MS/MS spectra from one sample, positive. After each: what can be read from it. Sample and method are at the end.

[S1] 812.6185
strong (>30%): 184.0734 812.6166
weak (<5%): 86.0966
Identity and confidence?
C46H87NO8P+; most likely C46H86NO8P as [M+H]+. No structure assigned. Likely class: Glycerophospholipids. Confidence 0.95.

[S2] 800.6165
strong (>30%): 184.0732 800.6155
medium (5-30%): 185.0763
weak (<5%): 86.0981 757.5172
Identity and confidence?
The ion is C45H87NO8P+. Likely class: Glycerophospholipids. Confidence 1.00.

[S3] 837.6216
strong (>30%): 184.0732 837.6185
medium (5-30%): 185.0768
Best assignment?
No confident match or formula.

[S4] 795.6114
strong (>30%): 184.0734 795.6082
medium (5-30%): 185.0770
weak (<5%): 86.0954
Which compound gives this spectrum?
Not annotated.

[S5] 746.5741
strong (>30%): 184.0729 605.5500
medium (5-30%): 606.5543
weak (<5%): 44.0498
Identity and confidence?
Fragment formulas: 605.5500 C39H73O4+, 184.0729 C5H15NO4P+. The ion is C41H81NO8P+. Likely class: Glycerophospholipids. Confidence 1.00.

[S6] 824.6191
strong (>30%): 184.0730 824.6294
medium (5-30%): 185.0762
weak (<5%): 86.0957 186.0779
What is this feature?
Best ion formula, uncertain: C47H87NO8P+.

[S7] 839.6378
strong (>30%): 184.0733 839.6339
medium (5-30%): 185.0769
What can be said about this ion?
No confident match or formula.

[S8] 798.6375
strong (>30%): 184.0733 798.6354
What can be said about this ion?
C46H89NO7P+; most likely C46H88NO7P as [M+H]+. No structure assigned. Likely class: Glycerophospholipids. Confidence 1.00.

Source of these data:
Organism: Homo sapiens
Acquired on: 6545 Q-TOF LC/MS
Run details: dose: 50 uL injection
Title: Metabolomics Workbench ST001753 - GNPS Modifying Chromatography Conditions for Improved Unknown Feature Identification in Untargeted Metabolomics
Keywords: GNPS
Repository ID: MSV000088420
